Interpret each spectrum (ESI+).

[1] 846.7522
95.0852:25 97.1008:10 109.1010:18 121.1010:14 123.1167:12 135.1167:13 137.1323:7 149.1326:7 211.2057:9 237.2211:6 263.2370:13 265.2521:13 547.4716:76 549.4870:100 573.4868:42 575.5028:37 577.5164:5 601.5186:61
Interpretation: [M+NH4]+ of TG 50:3, C53H96O6 (rule-based lipid annotation). Only the total of carbons and double bonds is known. Elutes at 27.1 min.
Fragment ions: 95.0852 C7H11+; 97.1008 C7H13+; 109.1010 C8H13+; 121.1010 C9H13+; 123.1167 C9H15+; 135.1167 C10H15+; 137.1323 C10H17+; 149.1326 C11H17+; 211.2057 C14H27O+; 237.2211 C16H29O+; 263.2370 C18H31O+; 265.2521 C18H33O+; 547.4716 C35H63O4+; 549.4870 C35H65O4+; 573.4868 C37H65O4+; 575.5028 C37H67O4+; 577.5164 C37H69O4+; 601.5186 C39H69O4+

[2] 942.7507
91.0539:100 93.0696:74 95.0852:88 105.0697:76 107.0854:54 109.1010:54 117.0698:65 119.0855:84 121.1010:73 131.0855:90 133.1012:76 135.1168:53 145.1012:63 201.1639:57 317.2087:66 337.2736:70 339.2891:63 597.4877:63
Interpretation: triacylglycerol; TG 58:11; C61H96O6; [M+NH4]+. Only the total of carbons and double bonds is known. Elutes at 26.0 min.
Fragment ions: 91.0539 C7H7+; 93.0696 C7H9+; 95.0852 C7H11+; 105.0697 C8H9+; 107.0854 C8H11+; 109.1010 C8H13+; 117.0698 C9H9+; 119.0855 C9H11+; 121.1010 C9H13+; 131.0855 C10H11+; 133.1012 C10H13+; 135.1168 C10H15+; 145.1012 C11H13+; 201.1639 C15H21+; 337.2736 C21H37O3+; 339.2891 C21H39O3+; 597.4877 C39H65O4+

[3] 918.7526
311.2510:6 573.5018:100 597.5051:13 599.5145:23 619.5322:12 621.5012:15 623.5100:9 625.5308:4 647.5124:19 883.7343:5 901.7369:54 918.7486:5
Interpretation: Composition C59H100NO6+; not identified further. Likely class: Glycerolipids. (p = 0.95). Elutes at 26.3 min.
Fragment ions: 573.5018 C41H65O+; 597.5051 C43H65O+; 647.5124 C39H69NO6+•; 918.7486 C59H100NO6+ precursor

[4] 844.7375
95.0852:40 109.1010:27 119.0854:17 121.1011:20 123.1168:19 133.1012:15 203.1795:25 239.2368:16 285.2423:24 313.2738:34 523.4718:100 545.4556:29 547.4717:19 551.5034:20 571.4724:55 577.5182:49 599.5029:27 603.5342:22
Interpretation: [M+NH4]+ of TG 50:4, C53H94O6 (rule-based lipid annotation). Elutes at 26.9 min.
Fragment ions: 95.0852 C7H11+; 109.1010 C8H13+; 119.0854 C9H11+; 121.1011 C9H13+; 123.1168 C9H15+; 133.1012 C10H13+; 203.1795 C15H23+; 239.2368 C16H31O+; 285.2423 C17H33O3+; 313.2738 C19H37O3+; 523.4718 C33H63O4+; 545.4556 C35H61O4+; 547.4717 C35H63O4+; 551.5034 C35H67O4+; 571.4724 C37H63O4+; 577.5182 C37H69O4+; 599.5029 C39H67O4+; 603.5342 C39H71O4+

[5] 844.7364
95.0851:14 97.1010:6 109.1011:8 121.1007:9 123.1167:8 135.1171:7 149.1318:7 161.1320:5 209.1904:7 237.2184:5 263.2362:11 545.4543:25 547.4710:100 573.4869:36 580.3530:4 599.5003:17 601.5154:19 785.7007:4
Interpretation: [M+NH4]+ of TG 50:4, C53H94O6 (rule-based lipid annotation). Sum composition; the individual chains are not resolved. Elutes at 26.5 min.
Fragment ions: 95.0851 C7H11+; 97.1010 C7H13+; 109.1011 C8H13+; 121.1007 C9H13+; 123.1167 C9H15+; 135.1171 C10H15+; 149.1318 C11H17+; 161.1320 C12H17+; 209.1904 C14H25O+; 263.2362 C18H31O+; 545.4543 C35H61O4+; 547.4710 C35H63O4+; 573.4869 C37H65O4+; 599.5003 C39H67O4+; 785.7007 C51H93O5+ (loss of C2H5NO)

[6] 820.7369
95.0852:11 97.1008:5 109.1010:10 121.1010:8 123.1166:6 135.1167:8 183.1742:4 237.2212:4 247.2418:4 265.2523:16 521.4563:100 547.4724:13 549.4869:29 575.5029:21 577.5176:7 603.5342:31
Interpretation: Lipid: TG 48:2 (C51H94O6, [M+NH4]+). Only the total of carbons and double bonds is known. Elutes at 27.0 min.
Fragment ions: 95.0852 C7H11+; 97.1008 C7H13+; 109.1010 C8H13+; 121.1010 C9H13+; 123.1166 C9H15+; 135.1167 C10H15+; 183.1742 C12H23O+; 237.2212 C16H29O+; 247.2418 C18H31+; 265.2523 C18H33O+; 521.4563 C33H61O4+; 547.4724 C35H63O4+; 549.4869 C35H65O4+; 575.5029 C37H67O4+; 577.5176 C37H69O4+; 603.5342 C39H71O4+

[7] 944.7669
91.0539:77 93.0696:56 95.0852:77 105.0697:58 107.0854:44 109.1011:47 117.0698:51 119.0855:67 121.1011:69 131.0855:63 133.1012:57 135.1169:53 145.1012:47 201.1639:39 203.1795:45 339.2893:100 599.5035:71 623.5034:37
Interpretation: [M+NH4]+ of TG 58:10, C61H98O6 (rule-based lipid annotation). Elutes at 26.5 min.
Fragment ions: 91.0539 C7H7+; 93.0696 C7H9+; 95.0852 C7H11+; 105.0697 C8H9+; 107.0854 C8H11+; 109.1011 C8H13+; 117.0698 C9H9+; 119.0855 C9H11+; 121.1011 C9H13+; 131.0855 C10H11+; 133.1012 C10H13+; 135.1169 C10H15+; 145.1012 C11H13+; 201.1639 C15H21+; 203.1795 C15H23+; 339.2893 C21H39O3+; 599.5035 C39H67O4+; 623.5034 C41H67O4+

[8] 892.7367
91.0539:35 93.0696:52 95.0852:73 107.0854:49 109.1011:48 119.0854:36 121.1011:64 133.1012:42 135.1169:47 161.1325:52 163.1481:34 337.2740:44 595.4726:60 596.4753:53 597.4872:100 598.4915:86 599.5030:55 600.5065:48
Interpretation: triacylglycerol; TG 54:8; C57H94O6; [M+NH4]+. Sum composition; the individual chains are not resolved. Elutes at 25.9 min.
Fragment ions: 91.0539 C7H7+; 93.0696 C7H9+; 95.0852 C7H11+; 107.0854 C8H11+; 109.1011 C8H13+; 119.0854 C9H11+; 121.1011 C9H13+; 133.1012 C10H13+; 135.1169 C10H15+; 161.1325 C12H17+; 163.1481 C12H19+; 337.2740 C21H37O3+; 595.4726 C39H63O4+; 597.4872 C39H65O4+; 599.5030 C39H67O4+

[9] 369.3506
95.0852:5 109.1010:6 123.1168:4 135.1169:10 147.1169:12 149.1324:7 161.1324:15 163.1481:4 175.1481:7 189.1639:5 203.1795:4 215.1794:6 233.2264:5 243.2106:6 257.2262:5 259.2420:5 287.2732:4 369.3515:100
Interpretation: Composition C27H45+; not identified further. Likely class: Steroids and steroid derivatives. (p = 1.00). Elutes at 25.6 min.
Fragment ions: 95.0852 C7H11+; 109.1010 C8H13+; 123.1168 C9H15+; 135.1169 C10H15+; 147.1169 C11H15+; 149.1324 C11H17+; 161.1324 C12H17+; 163.1481 C12H19+; 175.1481 C13H19+ (loss of C14H26); 189.1639 C14H21+ (loss of C13H24); 203.1795 C15H23+ (loss of C12H22); 215.1794 C16H23+ (loss of C11H22); 233.2264 C17H29+ (loss of C10H16); 243.2106 C18H27+ (loss of C9H18); 257.2262 C19H29+ (loss of C8H16); 259.2420 C19H31+ (loss of C8H14); 287.2732 C21H35+ (loss of C6H10); 369.3515 C27H45+ precursor

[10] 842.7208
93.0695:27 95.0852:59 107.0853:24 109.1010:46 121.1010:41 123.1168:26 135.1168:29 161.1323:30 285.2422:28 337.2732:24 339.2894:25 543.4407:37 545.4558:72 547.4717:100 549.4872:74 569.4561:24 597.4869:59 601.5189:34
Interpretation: [M+NH4]+ of TG 50:5, C53H92O6 (rule-based lipid annotation). Sum composition; the individual chains are not resolved. Elutes at 26.3 min.
Fragment ions: 93.0695 C7H9+; 95.0852 C7H11+; 107.0853 C8H11+; 109.1010 C8H13+; 121.1010 C9H13+; 123.1168 C9H15+; 135.1168 C10H15+; 161.1323 C12H17+; 285.2422 C17H33O3+; 337.2732 C21H37O3+; 339.2894 C21H39O3+; 543.4407 C35H59O4+; 545.4558 C35H61O4+; 547.4717 C35H63O4+; 549.4872 C35H65O4+; 569.4561 C37H61O4+; 597.4869 C39H65O4+; 601.5189 C39H69O4+

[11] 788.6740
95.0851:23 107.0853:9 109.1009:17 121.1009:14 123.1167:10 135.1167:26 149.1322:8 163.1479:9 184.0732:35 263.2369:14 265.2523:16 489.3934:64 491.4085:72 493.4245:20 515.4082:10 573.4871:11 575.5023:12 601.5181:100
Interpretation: [M+NH4]+ of TG 46:4, C49H86O6 (rule-based lipid annotation). Sum composition; the individual chains are not resolved. Elutes at 25.6 min.
Fragment ions: 95.0851 C7H11+; 107.0853 C8H11+; 109.1009 C8H13+; 121.1009 C9H13+; 123.1167 C9H15+; 135.1167 C10H15+; 149.1322 C11H17+; 163.1479 C12H19+; 263.2369 C18H31O+; 265.2523 C18H33O+; 489.3934 C31H53O4+; 491.4085 C31H55O4+; 493.4245 C31H57O4+; 515.4082 C33H55O4+; 573.4871 C37H65O4+; 575.5023 C37H67O4+; 601.5181 C39H69O4+ (loss of C10H21NO2)

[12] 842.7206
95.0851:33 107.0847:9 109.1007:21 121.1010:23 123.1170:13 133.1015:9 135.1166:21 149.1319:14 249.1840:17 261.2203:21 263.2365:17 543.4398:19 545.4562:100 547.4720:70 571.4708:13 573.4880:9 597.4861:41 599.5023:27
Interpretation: Lipid: TG 50:5 (C53H92O6, [M+NH4]+). Elutes at 26.1 min.
Fragment ions: 95.0851 C7H11+; 107.0847 C8H11+; 109.1007 C8H13+; 121.1010 C9H13+; 123.1170 C9H15+; 133.1015 C10H13+; 135.1166 C10H15+; 149.1319 C11H17+; 249.1840 C16H25O2+; 261.2203 C18H29O+; 263.2365 C18H31O+; 543.4398 C35H59O4+; 545.4562 C35H61O4+; 547.4720 C35H63O4+; 571.4708 C37H63O4+; 573.4880 C37H65O4+; 597.4861 C39H65O4+; 599.5023 C39H67O4+

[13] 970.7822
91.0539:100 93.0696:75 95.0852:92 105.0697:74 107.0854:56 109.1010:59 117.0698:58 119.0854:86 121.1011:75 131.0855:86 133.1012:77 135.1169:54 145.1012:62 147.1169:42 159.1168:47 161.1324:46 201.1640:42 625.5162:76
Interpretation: triacylglycerol; TG 60:11; C63H100O6; [M+NH4]+. Only the total of carbons and double bonds is known. Elutes at 26.4 min.
Fragment ions: 91.0539 C7H7+; 93.0696 C7H9+; 95.0852 C7H11+; 105.0697 C8H9+; 107.0854 C8H11+; 109.1010 C8H13+; 117.0698 C9H9+; 119.0854 C9H11+; 121.1011 C9H13+; 131.0855 C10H11+; 133.1012 C10H13+; 135.1169 C10H15+; 145.1012 C11H13+; 147.1169 C11H15+; 159.1168 C12H15+; 161.1324 C12H17+; 201.1640 C15H21+; 625.5162 C41H69O4+

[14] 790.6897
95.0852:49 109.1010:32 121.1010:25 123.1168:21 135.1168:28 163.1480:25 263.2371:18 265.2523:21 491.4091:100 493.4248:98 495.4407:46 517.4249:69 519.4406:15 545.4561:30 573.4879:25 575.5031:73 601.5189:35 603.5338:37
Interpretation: Level 3: TG 46:3 | C49H88O6 | [M+NH4]+. Elutes at 26.1 min.
Fragment ions: 95.0852 C7H11+; 109.1010 C8H13+; 121.1010 C9H13+; 123.1168 C9H15+; 135.1168 C10H15+; 163.1480 C12H19+; 263.2371 C18H31O+; 265.2523 C18H33O+; 491.4091 C31H55O4+; 493.4248 C31H57O4+; 495.4407 C31H59O4+; 517.4249 C33H57O4+; 519.4406 C33H59O4+; 545.4561 C35H61O4+; 573.4879 C37H65O4+; 575.5031 C37H67O4+; 601.5189 C39H69O4+ (loss of C10H23NO2); 603.5338 C39H71O4+ (loss of C10H21NO2)

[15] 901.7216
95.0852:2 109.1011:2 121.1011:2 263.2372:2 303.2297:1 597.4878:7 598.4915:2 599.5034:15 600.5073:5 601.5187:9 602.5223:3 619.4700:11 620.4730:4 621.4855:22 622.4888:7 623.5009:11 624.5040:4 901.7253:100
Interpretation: Ion C57H98NaO6+, likely [M+Na]+ of C57H98O6; structure open. (p = 0.98). Elutes at 26.7 min.
Fragment ions: 95.0852 C7H11+; 109.1011 C8H13+; 121.1011 C9H13+; 263.2372 C18H31O+; 303.2297 C18H32NaO2+; 901.7253 C57H98NaO6+ precursor

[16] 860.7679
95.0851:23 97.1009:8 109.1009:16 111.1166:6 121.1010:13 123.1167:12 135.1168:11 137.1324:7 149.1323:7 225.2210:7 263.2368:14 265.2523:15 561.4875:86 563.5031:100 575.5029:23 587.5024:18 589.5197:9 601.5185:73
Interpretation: triacylglycerol; TG 51:3; C54H98O6; [M+NH4]+. Only the total of carbons and double bonds is known. Elutes at 27.3 min.
Fragment ions: 95.0851 C7H11+; 97.1009 C7H13+; 109.1009 C8H13+; 111.1166 C8H15+; 121.1010 C9H13+; 123.1167 C9H15+; 135.1168 C10H15+; 137.1324 C10H17+; 149.1323 C11H17+; 225.2210 C15H29O+; 263.2368 C18H31O+; 265.2523 C18H33O+; 561.4875 C36H65O4+; 563.5031 C36H67O4+; 575.5029 C37H67O4+; 587.5024 C38H67O4+; 589.5197 C38H69O4+; 601.5185 C39H69O4+

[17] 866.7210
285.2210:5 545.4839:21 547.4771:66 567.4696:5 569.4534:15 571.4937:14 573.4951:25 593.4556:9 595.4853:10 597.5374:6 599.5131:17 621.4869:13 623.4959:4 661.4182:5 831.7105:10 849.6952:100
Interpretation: Composition C55H96NO6+; not identified further. (p = 0.95). Elutes at 26.0 min.
Fragment ions: 285.2210 C20H29O+; 547.4771 C38H61NO+•; 569.4534 C37H61O4+; 571.4937 C34H67O6+; 593.4556 C39H61O4+; 621.4869 C41H65O4+; 849.6952 C55H93O6+ (loss of NH3)

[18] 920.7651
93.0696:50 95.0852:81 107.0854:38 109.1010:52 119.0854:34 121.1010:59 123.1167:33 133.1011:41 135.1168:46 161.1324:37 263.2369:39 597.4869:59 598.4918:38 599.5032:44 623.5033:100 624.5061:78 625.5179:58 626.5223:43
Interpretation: Lipid: TG 56:8 (C59H98O6, [M+NH4]+). Only the total of carbons and double bonds is known. Elutes at 26.4 min.
Fragment ions: 93.0696 C7H9+; 95.0852 C7H11+; 107.0854 C8H11+; 109.1010 C8H13+; 119.0854 C9H11+; 121.1010 C9H13+; 123.1167 C9H15+; 133.1011 C10H13+; 135.1168 C10H15+; 161.1324 C12H17+; 263.2369 C18H31O+; 597.4869 C39H65O4+; 599.5032 C39H67O4+; 623.5033 C41H67O4+; 625.5179 C41H69O4+

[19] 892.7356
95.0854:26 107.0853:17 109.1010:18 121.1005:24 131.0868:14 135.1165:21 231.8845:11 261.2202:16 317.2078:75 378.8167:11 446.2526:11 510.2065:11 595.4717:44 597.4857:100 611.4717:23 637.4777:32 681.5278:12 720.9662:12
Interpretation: [M+NH4]+ of TG 54:8, C57H94O6 (rule-based lipid annotation). Elutes at 25.8 min.
Fragment ions: 95.0854 C7H11+; 107.0853 C8H11+; 109.1010 C8H13+; 121.1005 C9H13+; 135.1165 C10H15+; 261.2202 C18H29O+; 446.2526 C25H36NO6+; 595.4717 C39H63O4+; 597.4857 C39H65O4+

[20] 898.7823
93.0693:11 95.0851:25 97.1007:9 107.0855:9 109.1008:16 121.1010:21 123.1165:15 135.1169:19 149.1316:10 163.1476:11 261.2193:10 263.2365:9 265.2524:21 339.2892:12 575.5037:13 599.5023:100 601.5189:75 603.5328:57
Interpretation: Lipid: TG 54:5 (C57H100O6, [M+NH4]+). Elutes at 27.3 min.
Fragment ions: 93.0693 C7H9+; 95.0851 C7H11+; 97.1007 C7H13+; 107.0855 C8H11+; 109.1008 C8H13+; 121.1010 C9H13+; 123.1165 C9H15+; 135.1169 C10H15+; 149.1316 C11H17+; 163.1476 C12H19+; 263.2365 C18H31O+; 265.2524 C18H33O+; 339.2892 C21H39O3+; 575.5037 C37H67O4+; 599.5023 C39H67O4+; 601.5189 C39H69O4+; 603.5328 C39H71O4+

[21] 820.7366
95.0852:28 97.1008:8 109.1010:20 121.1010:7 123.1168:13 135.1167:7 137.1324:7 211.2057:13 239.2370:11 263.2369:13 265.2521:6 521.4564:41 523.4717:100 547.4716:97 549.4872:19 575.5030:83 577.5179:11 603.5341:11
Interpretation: [M+NH4]+ of TG 48:2, C51H94O6 (rule-based lipid annotation). Sum composition; the individual chains are not resolved. Elutes at 27.1 min.
Fragment ions: 95.0852 C7H11+; 97.1008 C7H13+; 109.1010 C8H13+; 121.1010 C9H13+; 123.1168 C9H15+; 135.1167 C10H15+; 137.1324 C10H17+; 211.2057 C14H27O+; 239.2370 C16H31O+; 263.2369 C18H31O+; 265.2521 C18H33O+; 521.4564 C33H61O4+; 523.4717 C33H63O4+; 547.4716 C35H63O4+; 549.4872 C35H65O4+; 575.5030 C37H67O4+; 577.5179 C37H69O4+; 603.5341 C39H71O4+

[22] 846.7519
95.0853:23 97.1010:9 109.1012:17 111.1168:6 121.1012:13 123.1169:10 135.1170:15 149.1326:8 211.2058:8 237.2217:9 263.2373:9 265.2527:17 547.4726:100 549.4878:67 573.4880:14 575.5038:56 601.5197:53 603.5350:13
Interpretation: [M+NH4]+ of TG 50:3, C53H96O6 (rule-based lipid annotation). Elutes at 27.0 min.
Fragment ions: 95.0853 C7H11+; 97.1010 C7H13+; 109.1012 C8H13+; 111.1168 C8H15+; 121.1012 C9H13+; 123.1169 C9H15+; 135.1170 C10H15+; 149.1326 C11H17+; 211.2058 C14H27O+; 237.2217 C16H29O+; 263.2373 C18H31O+; 265.2527 C18H33O+; 547.4726 C35H63O4+; 549.4878 C35H65O4+; 573.4880 C37H65O4+; 575.5038 C37H67O4+; 601.5197 C39H69O4+; 603.5350 C39H71O4+

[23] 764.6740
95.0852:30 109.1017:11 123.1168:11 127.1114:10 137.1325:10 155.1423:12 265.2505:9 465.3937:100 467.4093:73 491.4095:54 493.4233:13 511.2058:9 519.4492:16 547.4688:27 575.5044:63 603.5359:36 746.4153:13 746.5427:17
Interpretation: triacylglycerol; TG 44:2; C47H86O6; [M+NH4]+. Elutes at 25.9 min.
Fragment ions: 95.0852 C7H11+; 109.1017 C8H13+; 123.1168 C9H15+; 127.1114 C8H15O+; 137.1325 C10H17+; 155.1423 C10H19O+; 465.3937 C29H53O4+; 467.4093 C29H55O4+; 491.4095 C31H55O4+; 493.4233 C31H57O4+; 575.5044 C37H67O4+ (loss of C10H23NO2); 603.5359 C39H71O4+ (loss of C8H19NO2)

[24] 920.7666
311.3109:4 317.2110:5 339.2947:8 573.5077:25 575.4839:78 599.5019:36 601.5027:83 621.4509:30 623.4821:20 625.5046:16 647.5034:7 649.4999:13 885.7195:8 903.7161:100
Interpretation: [M+NH4]+ of TG 56:8, C59H98O6 (rule-based lipid annotation). Only the total of carbons and double bonds is known. Elutes at 26.7 min.
Fragment ions: 317.2110 C20H29O3+; 573.5077 C34H69O6+; 575.4839 C40H63O2+; 599.5019 C39H67O4+; 621.4509 C40H61O5+; 625.5046 C40H67NO4+•; 647.5034 C43H67O4+

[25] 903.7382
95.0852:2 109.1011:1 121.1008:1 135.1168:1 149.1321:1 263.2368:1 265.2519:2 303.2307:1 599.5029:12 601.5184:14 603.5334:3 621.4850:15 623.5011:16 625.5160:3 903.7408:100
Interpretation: Ion C57H100NaO6+, likely [M+Na]+ of C57H100O6; structure open. Likely class: Glycerolipids. (p = 0.98). Elutes at 27.2 min.
Fragment ions: 95.0852 C7H11+; 109.1011 C8H13+; 121.1008 C9H13+; 135.1168 C10H15+; 149.1321 C11H17+; 263.2368 C18H31O+; 265.2519 C18H33O+; 903.7408 C57H100NaO6+ precursor

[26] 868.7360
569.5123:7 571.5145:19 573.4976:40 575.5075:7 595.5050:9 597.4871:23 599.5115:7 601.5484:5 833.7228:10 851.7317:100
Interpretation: Composition C55H98NO6+; not identified further. Likely class: Glycerolipids. (p = 1.00). Elutes at 26.3 min.
Fragment ions: 569.5123 C35H69O5+; 597.4871 C39H65O4+; 851.7317 C55H97NO5+•

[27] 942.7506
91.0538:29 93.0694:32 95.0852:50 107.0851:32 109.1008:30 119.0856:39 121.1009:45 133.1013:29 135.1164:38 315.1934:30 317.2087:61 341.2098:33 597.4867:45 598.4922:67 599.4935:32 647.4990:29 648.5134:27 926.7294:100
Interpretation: triacylglycerol; TG 58:11; C61H96O6; [M+NH4]+. Elutes at 25.8 min.
Fragment ions: 91.0538 C7H7+; 93.0694 C7H9+; 95.0852 C7H11+; 107.0851 C8H11+; 109.1008 C8H13+; 119.0856 C9H11+; 121.1009 C9H13+; 133.1013 C10H13+; 135.1164 C10H15+; 341.2098 C22H29O3+; 597.4867 C39H65O4+; 648.5134 C43H68O4+•

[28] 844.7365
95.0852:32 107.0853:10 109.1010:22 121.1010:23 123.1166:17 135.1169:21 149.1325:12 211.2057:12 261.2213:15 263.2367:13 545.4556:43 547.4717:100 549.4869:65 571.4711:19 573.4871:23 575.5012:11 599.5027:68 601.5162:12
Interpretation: Level 3: TG 50:4 | C53H94O6 | [M+NH4]+. Sum composition; the individual chains are not resolved. Elutes at 26.7 min.
Fragment ions: 95.0852 C7H11+; 107.0853 C8H11+; 109.1010 C8H13+; 121.1010 C9H13+; 123.1166 C9H15+; 135.1169 C10H15+; 149.1325 C11H17+; 211.2057 C14H27O+; 261.2213 C18H29O+; 263.2367 C18H31O+; 545.4556 C35H61O4+; 547.4717 C35H63O4+; 549.4869 C35H65O4+; 571.4711 C37H63O4+; 573.4871 C37H65O4+; 575.5012 C37H67O4+; 599.5027 C39H67O4+; 601.5162 C39H69O4+

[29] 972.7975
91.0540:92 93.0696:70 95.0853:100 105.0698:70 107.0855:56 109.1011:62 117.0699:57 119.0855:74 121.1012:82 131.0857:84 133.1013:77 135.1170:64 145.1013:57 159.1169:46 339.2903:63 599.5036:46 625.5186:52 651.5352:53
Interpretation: Composition C63H106NO6+; not identified further. Likely class: Glycerolipids. (p = 1.00). Elutes at 26.8 min.
Fragment ions: 91.0540 C7H7+; 93.0696 C7H9+; 95.0853 C7H11+; 105.0698 C8H9+; 107.0855 C8H11+; 109.1011 C8H13+; 117.0699 C9H9+; 119.0855 C9H11+; 121.1012 C9H13+; 131.0857 C10H11+; 133.1013 C10H13+; 135.1170 C10H15+; 145.1013 C11H13+; 159.1169 C12H15+; 339.2903 C21H39O3+; 599.5036 C39H67O4+; 625.5186 C41H69O4+; 651.5352 C43H71O4+

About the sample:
Organism: Homo sapiens
Extract: modified Folch chloroform/methanol
Method: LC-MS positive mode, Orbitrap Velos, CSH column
Material: plasma
Project: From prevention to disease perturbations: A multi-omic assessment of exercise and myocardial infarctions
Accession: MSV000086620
